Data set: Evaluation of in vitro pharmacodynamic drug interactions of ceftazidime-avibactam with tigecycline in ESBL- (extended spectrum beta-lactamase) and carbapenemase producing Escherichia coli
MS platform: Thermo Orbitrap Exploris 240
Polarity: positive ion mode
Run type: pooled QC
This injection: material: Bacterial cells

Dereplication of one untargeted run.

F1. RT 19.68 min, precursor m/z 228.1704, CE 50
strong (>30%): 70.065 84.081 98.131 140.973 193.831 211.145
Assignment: Composition C11H22N3O2+; not identified further. Estimated probability 0.96.
Peak formulas, by exact mass: 70.065 C4H8N+ loss of C7H14N2O2; 84.081 C5H10N+ loss of C6H12N2O2; 211.145 C11H19N2O2+ loss of NH3

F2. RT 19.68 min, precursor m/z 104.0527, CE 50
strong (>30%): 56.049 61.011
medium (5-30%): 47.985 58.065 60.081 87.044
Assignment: Composition C4H10NS+; not identified further. May be an in-source fragment. Estimated probability 1.00.
Peak formulas, by exact mass: 56.049 C3H6N+ loss of CH4S; 58.065 C3H8N+ loss of CH2S; 60.081 C3H10N+ loss of CS; 61.011 C2H5S+ loss of C2H5N

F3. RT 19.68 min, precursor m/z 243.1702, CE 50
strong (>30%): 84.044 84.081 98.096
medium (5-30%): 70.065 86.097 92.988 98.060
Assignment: Composition C12H23N2O3+; not identified further. Estimated probability 0.96.
Peak formulas, by exact mass: 70.065 C4H8N+ loss of C8H15NO3; 84.044 C4H6NO+ loss of C8H17NO2; 84.081 C5H10N+ loss of C7H13NO3; 86.097 C5H12N+ loss of C7H11NO3; 98.060 C5H8NO+ loss of C7H15NO2; 98.096 C6H12N+ loss of C6H11NO3

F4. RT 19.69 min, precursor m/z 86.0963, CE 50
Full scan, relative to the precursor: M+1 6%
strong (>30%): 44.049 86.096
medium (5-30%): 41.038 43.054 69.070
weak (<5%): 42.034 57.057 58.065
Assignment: Composition C5H12N+; not identified further. Estimated probability 1.00.
Peak formulas, by exact mass: 41.038 C3H5+ loss of C2H7N; 42.034 C2H4N+ loss of C3H8; 43.054 C3H7+ loss of C2H5N; 44.049 C2H6N+ loss of C3H6; 58.065 C3H8N+ loss of C2H4; 69.070 C5H9+ loss of NH3; 86.096 C5H12N+ (precursor)

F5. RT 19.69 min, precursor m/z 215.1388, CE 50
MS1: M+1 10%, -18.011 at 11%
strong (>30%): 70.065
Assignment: Likely formula C10H18N2O3 ([M+H]+, ion C10H19N2O3+). Estimated probability 0.99.
Structure candidates for C10H18N2O3 [M+H]+, most likely first: H-Pro-Val-OH, CC(C)C(NC(=O)C1CCCN1)C(=O)O (0.11); something else (0.89)
Peak formulas, by exact mass: 70.065 C4H8N+ loss of C6H11NO3

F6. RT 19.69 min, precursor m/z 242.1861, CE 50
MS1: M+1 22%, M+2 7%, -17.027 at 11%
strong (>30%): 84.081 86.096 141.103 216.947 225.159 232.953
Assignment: Composition C12H24N3O2+; not identified further. Estimated probability 1.00.
Peak formulas, by exact mass: 84.081 C5H10N+ loss of C7H14N2O2; 86.096 C5H12N+ loss of C7H12N2O2; 141.103 C7H13N2O+ loss of C5H11NO; 225.159 C12H21N2O2+ loss of NH3

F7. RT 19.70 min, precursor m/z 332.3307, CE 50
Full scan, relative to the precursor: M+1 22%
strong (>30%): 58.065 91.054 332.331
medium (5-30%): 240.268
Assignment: [M]+ of C23H42N: Benzyl-dimethyl-tetradecylammonium, CCCCCCCCCCCCCC[N+](C)(C)Cc1ccccc1, or an isomer much like it. Estimated probability 0.97.
Structure candidates for C23H42N [M]+, most likely first: Benzyl-dimethyl-tetradecylammonium, CCCCCCCCCCCCCC[N+](C)(C)Cc1ccccc1 (0.97); something else (0.03)
Peak formulas, by exact mass: 58.065 C3H8N+; 91.054 C7H7+; 240.268 C16H34N+ loss of C7H8; 332.331 C23H42N+ (precursor)

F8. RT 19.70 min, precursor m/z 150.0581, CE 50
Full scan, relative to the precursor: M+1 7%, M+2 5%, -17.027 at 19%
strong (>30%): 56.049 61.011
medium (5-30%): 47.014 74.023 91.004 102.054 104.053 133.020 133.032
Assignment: [M+H]+, C5H11NO2S, CSCCC(N)C(=O)O, Methionine [level 2].
Peak formulas, by exact mass: 56.049 C3H6N+ loss of C2H6O2S; 61.011 C2H5S+ loss of C3H7NO2; 102.054 C4H8NO2+ loss of CH4S; 104.053 C4H10NS+ loss of CH2O2; 133.032 C5H9O2S+ loss of NH3
